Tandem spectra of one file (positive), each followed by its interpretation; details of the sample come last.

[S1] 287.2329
[287.2329,1000] [C15H31N2O3+ precursor];
[269.1550,50];
[269.1186,28];
[241.1598,38];
[241.1222,42];
[227.1413,27];
[227.1045,30];
[213.1962,202] [C12H25N2O+];
[213.1286,30];
[199.1116,31];
[185.0960,28];
[184.1699,53] [C11H22NO+];
[172.1697,565] [C10H22NO+];
[171.1168,32];
[157.1008,36] [C12H13+];
[130.1592,46] [C8H20N+];
[116.0709,876] [C5H10NO2+];
[84.0450,235] [C4H6NO+]
Identity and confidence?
Likely formula C15H30N2O3 ([M+H]+, ion C15H31N2O3+). Confidence 0.93. It comes off at 6.6 min.

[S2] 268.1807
[268.1808,1000] [C17H22N3+ precursor];
[251.1545,31] [C17H19N2+];
[251.1278,13];
[233.1176,11];
[205.1228,9];
[147.0917,57] [C9H11N2+];
[130.0653,245] [C9H8N+];
[122.0967,205] [C8H12N+];
[120.0812,15] [C8H10N+];
[94.0656,18] [C6H8N+]
Best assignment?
Likely formula C17H21N3 ([M+H]+, ion C17H22N3+). Confidence 0.96. It comes off at 6.6 min.

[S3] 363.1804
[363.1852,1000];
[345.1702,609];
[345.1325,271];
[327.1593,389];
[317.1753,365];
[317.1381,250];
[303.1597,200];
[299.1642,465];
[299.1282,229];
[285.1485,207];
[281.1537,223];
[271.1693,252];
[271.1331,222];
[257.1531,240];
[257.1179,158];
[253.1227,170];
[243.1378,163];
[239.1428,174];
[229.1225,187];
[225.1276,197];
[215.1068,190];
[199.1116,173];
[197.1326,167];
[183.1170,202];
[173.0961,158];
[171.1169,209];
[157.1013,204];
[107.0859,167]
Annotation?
Unknown. It comes off at 6.3 min.

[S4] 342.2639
[342.2647,1000] [C19H36NO4+ precursor];
[325.1652,62];
[325.1282,37];
[307.1544,99];
[307.1183,30];
[293.1389,15];
[289.1440,46];
[279.1595,48];
[279.1233,30];
[261.1490,55];
[261.1132,17];
[247.1333,19];
[243.1381,25];
[233.1536,27];
[233.1178,19];
[229.1221,13];
[219.1379,16];
[219.1018,15];
[215.1434,16];
[203.1279,20] [C10H19O4+];
[201.1271,13];
[177.0910,14] [C11H13O2+];
[140.1435,158] [C9H18N+];
[123.1171,280] [C9H15+];
[121.1013,18] [C9H13+];
[95.0860,25] [C7H11+];
[84.0814,59] [C5H10N+];
[81.0705,114] [C6H9+]
Best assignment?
The ion is C19H36NO4+. Confidence 1.00. It comes off at 6.3 min.

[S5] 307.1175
[307.1180,151] [C16H19O6+ precursor];
[289.1432,42];
[289.1074,353] [C16H17O5+];
[261.1486,34];
[243.1380,34];
[217.0496,1000] [C12H9O4+]
Best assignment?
Likely formula C16H18O6 ([M+H]+, ion C16H19O6+). Confidence 0.91. It comes off at 6.6 min.

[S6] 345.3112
[345.3109,1000] [C19H41N2O3+ precursor];
[327.3005,264];
[327.1593,307];
[327.1232,49];
[309.2900,63];
[309.1485,50];
[299.1645,111];
[291.1963,50];
[285.1481,148];
[281.1537,74];
[239.1434,64];
[225.1277,46];
[201.1962,966] [C11H25N2O+];
[186.1488,48] [C10H20NO2+];
[184.1698,148] [C11H22NO+];
[183.1171,45];
[174.1487,51] [C9H20NO2+];
[172.1695,119] [C10H22NO+];
[156.1383,182] [C9H18NO+];
[138.1278,44] [C9H16N+];
[130.1592,104] [C8H20N+];
[127.1119,643] [C8H15O+];
[125.0963,50] [C8H13O+];
[109.1015,453] [C8H13+];
[109.0651,58] [C7H9O+];
[98.0969,156] [C6H12N+];
[85.0654,66] [C5H9O+];
[81.0704,48] [C6H9+]
Which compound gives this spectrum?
The ion is C19H41N2O3+. Confidence 0.93. It comes off at 6.8 min.

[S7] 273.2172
[273.2170,1000] [C14H29N2O3+ precursor];
[213.1960,391] [C12H25N2O+];
[184.1695,73] [C11H22NO+];
[172.1695,921] [C10H22NO+];
[130.1591,78] [C8H20N+];
[128.1434,37] [C8H18N+];
[102.0553,577] [C4H8NO2+];
[84.0449,240] [C4H6NO+]
Annotation?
Likely formula C14H28N2O3 ([M+H]+, ion C14H29N2O3+). Confidence 0.99. It comes off at 6.0 min.
Structure candidates for C14H28N2O3 [M+H]+, most likely first: CCCCCCCCNC(=O)CCNCCC(=O)O (in silico) 17% | none of these 83%

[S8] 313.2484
[313.2485,111] [C17H33N2O3+ precursor];
[295.2380,1000] [C17H31N2O2+];
[201.1962,88] [C11H25N2O+];
[184.1697,217] [C11H22NO+];
[172.1696,159] [C10H22NO+];
[166.0862,38];
[142.0864,221] [C7H12NO2+];
[124.0759,256] [C7H10NO+];
[113.0600,35];
[95.0496,374] [C6H7O+];
[84.0450,38];
[83.0497,37]
What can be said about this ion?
Likely formula C17H32N2O3 ([M+H]+, ion C17H33N2O3+). Confidence 0.83. It comes off at 6.6 min.

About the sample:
Source given for the study: environmental samples
Acquired on: Q Exactive
Preparation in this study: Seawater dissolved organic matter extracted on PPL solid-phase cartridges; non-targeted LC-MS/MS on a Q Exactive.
Extract: PPL solid-phase extraction
Material: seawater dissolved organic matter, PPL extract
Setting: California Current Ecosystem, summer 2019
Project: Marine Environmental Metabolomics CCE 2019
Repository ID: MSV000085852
